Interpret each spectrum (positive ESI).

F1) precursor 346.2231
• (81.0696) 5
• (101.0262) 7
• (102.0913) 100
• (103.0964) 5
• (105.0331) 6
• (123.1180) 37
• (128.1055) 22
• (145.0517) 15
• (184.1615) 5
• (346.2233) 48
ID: Likely formula C17H31NO6 ([M+H]+, ion C17H32NO6+). Confidence 0.97. Retention time: 74 s.
Assigned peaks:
81.0696 C6H9+
102.0913 C5H12NO+
105.0331 C7H5O+
123.1180 C9H15+
145.0517 C9H7NO+•
346.2233 C17H32NO6+ (precursor)
Candidates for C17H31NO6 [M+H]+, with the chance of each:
CC1(C)CC(OC(=O)CCC(=O)OCCO)CC(C)(C)N1CCO (in silico) (16%)
CC1(C)CC(OCCOC(=O)CCC(=O)O)CC(C)(C)N1CCO (in silico) (5%)
something else (79%)

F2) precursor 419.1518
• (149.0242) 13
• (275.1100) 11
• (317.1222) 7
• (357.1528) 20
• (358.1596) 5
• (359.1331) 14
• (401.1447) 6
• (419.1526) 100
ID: Likely formula C16H28O11 ([M+Na]+, ion C16H28NaO11+). Confidence 0.96. Retention time: 95 s.
Assigned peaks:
149.0242 C8H5O3+
275.1100 C10H20NaO7+
317.1222 C12H22NaO8+
357.1528 C15H26NaO8+ loss of CH2O3
419.1526 C16H28NaO11+ (precursor)
Candidates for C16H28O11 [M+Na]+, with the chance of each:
CC(O)C(C)OC1OC(COC(=O)CC(C)(O)CC(=O)O)C(O)C(O)C1O (in silico) (10%)
something else (90%)

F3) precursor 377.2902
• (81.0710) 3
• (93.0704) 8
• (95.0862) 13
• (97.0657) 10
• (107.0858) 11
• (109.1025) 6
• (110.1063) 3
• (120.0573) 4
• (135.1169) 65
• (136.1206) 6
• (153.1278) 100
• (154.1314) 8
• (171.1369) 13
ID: Composition C20H41O6+; not identified further. Confidence 1.00. Retention time: 122 s.
Assigned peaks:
93.0704 C7H9+
95.0862 C7H11+
97.0657 C6H9O+
107.0858 C8H11+
135.1169 C10H15+
153.1278 C10H17O+
Candidates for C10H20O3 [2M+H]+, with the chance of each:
p-Menthane-1,2,8-triol, CC(C)(O)C1CCC(C)(O)C(O)C1 (17%)
Mullilam diol, CC(C)C1(O)CCC(C)(O)C(O)C1 (7%)
4-(2-hydroxypropan-2-yl)-1-methylcyclohexane-1,3-diol, CC1(O)CCC(C(C)(C)O)C(O)C1 (3%)
something else (73%)

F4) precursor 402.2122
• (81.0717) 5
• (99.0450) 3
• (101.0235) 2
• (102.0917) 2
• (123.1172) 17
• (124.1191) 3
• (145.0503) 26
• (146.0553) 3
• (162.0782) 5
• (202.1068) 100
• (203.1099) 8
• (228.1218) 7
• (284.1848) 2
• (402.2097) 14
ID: Likely formula C19H31NO8 ([M+H]+, ion C19H32NO8+). Confidence 0.98. Retention time: 155 s.
Assigned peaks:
123.1172 C9H15+
145.0503 C6H9O4+
202.1068 C9H16NO4+
402.2097 C19H32NO8+ (precursor)
Candidates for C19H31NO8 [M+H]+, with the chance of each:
CC1(C)CC(OC(=O)CCC(=O)O)CC(C)(C)N1CCOC(=O)CCC(=O)O (in silico) (22%)
something else (78%)

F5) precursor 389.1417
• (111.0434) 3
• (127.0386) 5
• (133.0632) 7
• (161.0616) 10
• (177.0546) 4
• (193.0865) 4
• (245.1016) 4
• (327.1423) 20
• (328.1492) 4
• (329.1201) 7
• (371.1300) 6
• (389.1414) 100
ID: Likely formula C15H26O10 ([M+Na]+, ion C15H26NaO10+). Confidence 0.97. Retention time: 162 s.
Assigned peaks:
111.0434 C6H7O2+
127.0386 C6H7O3+
133.0632 C7H10NaO+
177.0546 C10H9O3+
193.0865 C11H13O3+
245.1016 C11H17O6+
327.1423 C14H24NaO7+ loss of CH2O3
329.1201 C13H22NaO8+ loss of C2H4O2
389.1414 C15H26NaO10+ (precursor)
Candidates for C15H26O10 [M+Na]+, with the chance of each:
CC(C)OC1OC(COC(=O)CC(C)(O)CC(=O)O)C(O)C(O)C1O (38%)
CC(C)OC1OC(CO)C(OC(=O)CC(C)(O)CC(=O)O)C(O)C1O (10%)
something else (52%)

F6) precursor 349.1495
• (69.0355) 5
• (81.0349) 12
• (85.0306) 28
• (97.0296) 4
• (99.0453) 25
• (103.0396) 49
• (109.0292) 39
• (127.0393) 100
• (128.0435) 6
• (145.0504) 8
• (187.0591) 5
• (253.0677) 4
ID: Composition C15H25O9+; not identified further. Confidence 1.00. Retention time: 163 s.
Assigned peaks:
103.0396 C4H7O3+
109.0292 C6H5O2+
127.0393 C6H7O3+
145.0504 C6H9O4+
Candidates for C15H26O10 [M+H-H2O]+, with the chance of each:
CC(C)OC1OC(COC(=O)CC(C)(O)CC(=O)O)C(O)C(O)C1O (30%)
CC(C)OC1OC(CO)C(OC(=O)CC(C)(O)CC(=O)O)C(O)C1O (7%)
something else (63%)

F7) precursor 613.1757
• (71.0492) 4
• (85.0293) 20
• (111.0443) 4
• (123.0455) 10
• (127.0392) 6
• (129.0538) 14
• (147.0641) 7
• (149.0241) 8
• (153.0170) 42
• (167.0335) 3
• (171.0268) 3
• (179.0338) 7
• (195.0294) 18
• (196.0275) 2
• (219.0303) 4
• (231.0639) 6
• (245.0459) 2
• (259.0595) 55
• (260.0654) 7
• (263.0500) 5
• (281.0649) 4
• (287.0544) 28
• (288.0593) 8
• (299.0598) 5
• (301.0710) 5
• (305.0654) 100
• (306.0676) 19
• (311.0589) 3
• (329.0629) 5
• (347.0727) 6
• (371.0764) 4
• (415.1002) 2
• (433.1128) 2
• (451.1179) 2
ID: Likely formula C27H32O16 ([M+H]+, ion C27H33O16+). Confidence 0.99. Retention time: 167 s.
Assigned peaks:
85.0293 C4H5O2+
111.0443 C6H7O2+
127.0392 C6H7O3+
129.0538 C6H9O3+
149.0241 C8H5O3+
179.0338 C9H7O4+
195.0294 C9H7O5+
259.0595 C14H11O5+
287.0544 C15H11O6+
301.0710 C16H13O6+
305.0654 C15H13O7+
371.0764 C19H15O8+
Candidates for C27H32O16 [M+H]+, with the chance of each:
CC1OC(OCC2OC(Oc3cc(O)c4c(c3)OC(c3ccc(O)c(O)c3)C(O)C4=O)C(O)C(O)C2O)C(O)C(O)C1O (11%)
something else (89%)

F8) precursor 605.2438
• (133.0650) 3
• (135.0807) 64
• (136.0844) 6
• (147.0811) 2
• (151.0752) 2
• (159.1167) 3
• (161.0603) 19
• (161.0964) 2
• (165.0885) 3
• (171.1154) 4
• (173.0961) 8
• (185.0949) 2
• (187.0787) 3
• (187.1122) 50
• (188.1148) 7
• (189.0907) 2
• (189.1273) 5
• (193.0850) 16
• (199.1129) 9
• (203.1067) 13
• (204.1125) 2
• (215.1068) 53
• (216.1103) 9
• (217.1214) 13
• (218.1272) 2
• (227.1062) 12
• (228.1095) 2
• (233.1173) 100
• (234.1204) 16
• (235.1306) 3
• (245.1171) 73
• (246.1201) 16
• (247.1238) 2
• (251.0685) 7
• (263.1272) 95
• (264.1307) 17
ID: Composition C27H41O15+; not identified further. Confidence 1.00. Retention time: 195 s.
Assigned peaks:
135.0807 C9H11O+
161.0603 C10H9O2+
173.0961 C12H13O+
187.1122 C13H15O+
189.1273 C13H17O+
199.1129 C14H15O+
203.1067 C13H15O2+
215.1068 C14H15O2+
227.1062 C15H15O2+
233.1173 C14H17O3+
245.1171 C15H17O3+
263.1272 C15H19O4+

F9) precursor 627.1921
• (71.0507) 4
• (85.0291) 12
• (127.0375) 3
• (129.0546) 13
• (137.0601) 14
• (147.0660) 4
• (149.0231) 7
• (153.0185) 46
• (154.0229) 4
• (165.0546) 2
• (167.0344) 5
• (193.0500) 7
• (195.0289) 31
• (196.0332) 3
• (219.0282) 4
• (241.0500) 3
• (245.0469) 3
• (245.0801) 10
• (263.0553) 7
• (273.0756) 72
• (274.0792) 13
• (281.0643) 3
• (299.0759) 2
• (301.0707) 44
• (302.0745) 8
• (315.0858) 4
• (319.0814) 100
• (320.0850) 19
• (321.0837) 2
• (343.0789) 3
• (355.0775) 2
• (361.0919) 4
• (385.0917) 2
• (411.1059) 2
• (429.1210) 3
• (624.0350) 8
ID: Likely formula C28H34O16 ([M+H]+, ion C28H35O16+). Likely class: Flavonoids. Confidence 1.00. Retention time: 205 s.
Assigned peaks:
85.0291 C4H5O2+
129.0546 C6H9O3+
137.0601 C8H9O2+
147.0660 C6H11O4+
149.0231 C8H5O3+
153.0185 C7H5O4+
167.0344 C8H7O4+
193.0500 C10H9O4+
195.0289 C9H7O5+
263.0553 C13H11O6+
273.0756 C15H13O5+
301.0707 C16H13O6+
315.0858 C17H15O6+
319.0814 C16H15O7+
Candidates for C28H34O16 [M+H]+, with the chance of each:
COc1ccc(C2Oc3cc(OC4OC(CO)C(O)C(O)C4OC4OC(C)C(O)C(O)C4O)cc(O)c3C(=O)C2O)cc1O (7%)
COc1cc(C2Oc3cc(O)cc(O)c3C(=O)C2OC2OC(COC3OC(C)C(O)C(O)C3O)C(O)C(O)C2O)ccc1O (4%)
something else (89%)

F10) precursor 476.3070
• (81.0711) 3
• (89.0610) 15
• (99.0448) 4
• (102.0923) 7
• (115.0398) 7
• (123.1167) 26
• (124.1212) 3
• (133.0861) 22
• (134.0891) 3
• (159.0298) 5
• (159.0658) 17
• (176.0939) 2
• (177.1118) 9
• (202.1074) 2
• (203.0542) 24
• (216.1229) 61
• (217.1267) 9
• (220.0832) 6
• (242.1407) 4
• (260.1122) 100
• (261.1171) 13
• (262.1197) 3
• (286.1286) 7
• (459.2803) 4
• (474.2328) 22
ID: Composition C20H46NO11+; not identified further. Likely class: Organooxygen compounds. Confidence 0.93. Retention time: 217 s.
Assigned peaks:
99.0448 C5H7O2+
115.0398 C5H7O3+
123.1167 C9H15+
133.0861 C6H13O3+
159.0298 C6H7O5+
159.0658 C7H11O4+
177.1118 C8H17O4+
216.1229 C10H18NO4+
260.1122 C11H18NO6+
459.2803 C20H43O11+ loss of NH3

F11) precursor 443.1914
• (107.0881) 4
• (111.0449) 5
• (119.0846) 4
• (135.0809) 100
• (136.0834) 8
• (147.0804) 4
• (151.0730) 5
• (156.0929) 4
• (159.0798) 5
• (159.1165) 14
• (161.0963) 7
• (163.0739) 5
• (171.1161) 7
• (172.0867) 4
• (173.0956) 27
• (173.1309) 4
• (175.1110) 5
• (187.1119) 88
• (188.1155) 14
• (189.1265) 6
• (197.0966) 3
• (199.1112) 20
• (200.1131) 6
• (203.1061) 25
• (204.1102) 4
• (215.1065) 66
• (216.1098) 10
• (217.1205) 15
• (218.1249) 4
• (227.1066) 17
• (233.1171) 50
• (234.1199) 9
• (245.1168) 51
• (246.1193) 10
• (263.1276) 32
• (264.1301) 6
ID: Likely formula C21H30O10 ([M+H]+, ion C21H31O10+). Confidence 0.99. Retention time: 223 s.
Assigned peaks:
111.0449 C6H7O2+
135.0809 C9H11O+
147.0804 C10H11O+
159.0798 C11H11O+
159.1165 C12H15+
161.0963 C11H13O+
171.1161 C13H15+
173.0956 C12H13O+
175.1110 C12H15O+
187.1119 C13H15O+
199.1112 C14H15O+
203.1061 C13H15O2+
215.1065 C14H15O2+
227.1066 C15H15O2+
233.1171 C14H17O3+
245.1168 C15H17O3+
263.1276 C15H19O4+
Candidates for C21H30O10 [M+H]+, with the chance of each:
CC(C=CC1(O)C(C)=CC(=O)CC1(C)COC1OC(CO)C(O)C(O)C1O)=CC(=O)O (8%)
CC(C=CC1(O)C(COC2OC(CO)C(O)C(O)C2O)=CC(=O)CC1(C)C)=CC(=O)O (5%)
something else (87%)

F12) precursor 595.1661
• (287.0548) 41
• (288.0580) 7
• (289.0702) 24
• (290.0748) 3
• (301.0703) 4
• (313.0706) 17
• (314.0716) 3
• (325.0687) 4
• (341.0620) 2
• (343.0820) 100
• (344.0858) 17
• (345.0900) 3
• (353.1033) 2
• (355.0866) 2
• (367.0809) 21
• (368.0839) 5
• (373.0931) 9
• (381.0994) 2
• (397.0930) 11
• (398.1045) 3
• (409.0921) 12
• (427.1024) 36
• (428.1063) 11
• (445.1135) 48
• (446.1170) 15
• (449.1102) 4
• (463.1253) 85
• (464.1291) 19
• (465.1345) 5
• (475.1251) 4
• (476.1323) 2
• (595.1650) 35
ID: Composition C27H31O15+; not identified further. Confidence 1.00. Retention time: 232 s.
Assigned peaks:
287.0548 C15H11O6+
289.0702 C15H13O6+
313.0706 C17H13O6+
343.0820 C18H15O7+
367.0809 C20H15O7+
373.0931 C19H17O8+
397.0930 C21H17O8+
427.1024 C22H19O9+
445.1135 C22H21O10+
449.1102 C21H21O11+
463.1253 C22H23O11+
595.1650 C27H31O15+ (precursor)

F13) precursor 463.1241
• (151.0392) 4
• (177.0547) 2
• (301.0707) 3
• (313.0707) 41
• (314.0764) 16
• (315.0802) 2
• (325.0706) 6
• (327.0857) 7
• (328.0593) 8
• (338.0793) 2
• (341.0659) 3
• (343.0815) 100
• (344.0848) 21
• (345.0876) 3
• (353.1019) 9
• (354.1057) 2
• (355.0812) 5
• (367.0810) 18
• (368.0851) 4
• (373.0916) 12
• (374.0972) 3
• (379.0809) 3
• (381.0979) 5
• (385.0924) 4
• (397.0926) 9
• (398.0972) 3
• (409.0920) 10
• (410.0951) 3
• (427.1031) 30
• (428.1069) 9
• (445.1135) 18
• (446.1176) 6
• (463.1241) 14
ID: C22H22O11, [M+H]+: Scoparin or an isomer (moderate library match). COc1cc(-c2cc(=O)c3c(O)cc(O)c(C4OC(CO)C(O)C(O)C4O)c3o2)ccc1O Could also be Isoscoparin (COc1cc(-c2cc(=O)c3c(O)c(C4OC(CO)C(O)C(O)C4O)c(O)cc3o2)ccc1O). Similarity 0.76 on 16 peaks. May be an in-source fragment of F12. Retention time: 233 s.
Assigned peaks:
313.0707 C17H13O6+
325.0706 C18H13O6+
343.0815 C18H15O7+
353.1019 C20H17O6+
355.0812 C19H15O7+
367.0810 C20H15O7+ loss of C2H8O4
373.0916 C19H17O8+ loss of C3H6O3
379.0809 C21H15O7+ loss of CH8O4
381.0979 C21H17O7+ loss of CH6O4
385.0924 C20H17O8+ loss of C2H6O3
397.0926 C21H17O8+ loss of CH6O3
409.0920 C22H17O8+ loss of 3 H2O
427.1031 C22H19O9+ loss of 2 H2O
445.1135 C22H21O10+ loss of H2O
463.1241 C22H23O11+ (precursor)

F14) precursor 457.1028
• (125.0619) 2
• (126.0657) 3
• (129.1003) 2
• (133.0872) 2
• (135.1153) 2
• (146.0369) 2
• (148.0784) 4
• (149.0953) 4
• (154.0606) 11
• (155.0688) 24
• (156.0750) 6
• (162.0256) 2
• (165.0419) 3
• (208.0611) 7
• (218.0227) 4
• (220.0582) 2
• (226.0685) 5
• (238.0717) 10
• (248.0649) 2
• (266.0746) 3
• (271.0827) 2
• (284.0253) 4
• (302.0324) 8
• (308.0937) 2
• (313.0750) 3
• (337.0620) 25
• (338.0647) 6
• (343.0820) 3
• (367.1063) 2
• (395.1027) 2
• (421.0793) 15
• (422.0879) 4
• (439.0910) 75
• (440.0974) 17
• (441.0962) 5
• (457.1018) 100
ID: Best formula C16H15F3N8O3S as [M+H]+; not identified further. Retention time: 235 s.
Assigned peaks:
148.0784 C6H14NOS+
154.0606 C6H8N3O2+
284.0253 C9H7FN5O3S+
302.0324 C10H7F3N5OS+
421.0793 C16H12F3N8OS+ loss of 2 H2O
439.0910 C16H14F3N8O2S+ loss of H2O
440.0974 C16H15F3N8O2S+•
457.1018 C16H16F3N8O3S+ (precursor)

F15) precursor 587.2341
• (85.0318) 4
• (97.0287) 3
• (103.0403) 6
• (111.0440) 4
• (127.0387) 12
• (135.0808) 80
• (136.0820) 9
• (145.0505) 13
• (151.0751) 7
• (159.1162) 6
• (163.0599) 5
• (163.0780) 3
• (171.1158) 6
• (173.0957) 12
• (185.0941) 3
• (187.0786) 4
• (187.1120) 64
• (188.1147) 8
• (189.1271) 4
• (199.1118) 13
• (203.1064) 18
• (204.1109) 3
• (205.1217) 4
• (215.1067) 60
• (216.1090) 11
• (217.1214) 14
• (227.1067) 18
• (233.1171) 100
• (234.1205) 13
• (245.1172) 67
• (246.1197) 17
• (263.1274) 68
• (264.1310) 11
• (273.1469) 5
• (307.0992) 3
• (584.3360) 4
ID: Likely formula C27H38O14 ([M+H]+, ion C27H39O14+). Confidence 0.96. Retention time: 240 s.
Assigned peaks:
127.0387 C6H7O3+
135.0808 C9H11O+
145.0505 C6H9O4+
151.0751 C9H11O2+
159.1162 C12H15+
163.0599 C6H11O5+
173.0957 C12H13O+
187.1120 C13H15O+
189.1271 C13H17O+
199.1118 C14H15O+
203.1064 C13H15O2+
215.1067 C14H15O2+
227.1067 C15H15O2+
233.1171 C14H17O3+
245.1172 C15H17O3+
263.1274 C15H19O4+

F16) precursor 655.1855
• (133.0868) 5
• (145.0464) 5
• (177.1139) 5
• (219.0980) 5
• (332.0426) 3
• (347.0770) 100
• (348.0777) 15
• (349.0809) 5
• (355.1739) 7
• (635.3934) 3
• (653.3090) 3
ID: Composition C29H35O17+; not identified further. Confidence 1.00. Retention time: 240 s.
Assigned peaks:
133.0868 C6H13O3+
347.0770 C17H15O8+

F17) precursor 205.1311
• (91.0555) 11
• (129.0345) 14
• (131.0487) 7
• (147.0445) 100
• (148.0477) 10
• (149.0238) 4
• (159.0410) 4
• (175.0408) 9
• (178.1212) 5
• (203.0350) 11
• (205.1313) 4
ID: Not annotated. Retention time: 246 s.

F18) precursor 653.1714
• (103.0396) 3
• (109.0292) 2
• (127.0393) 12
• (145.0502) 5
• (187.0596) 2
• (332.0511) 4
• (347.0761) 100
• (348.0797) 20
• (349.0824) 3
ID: Composition C29H33O17+; not identified further. Confidence 1.00. Retention time: 251 s.
Assigned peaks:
127.0393 C6H7O3+
145.0502 C6H9O4+
347.0761 C17H15O8+

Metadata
Source given for the study: food metagenome
Mass spectrometer: maXis
Method: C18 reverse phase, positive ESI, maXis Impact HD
Extract: ethanol-water
Material: beverage
Study: GFOP - Food - Plate1-26;28
MassIVE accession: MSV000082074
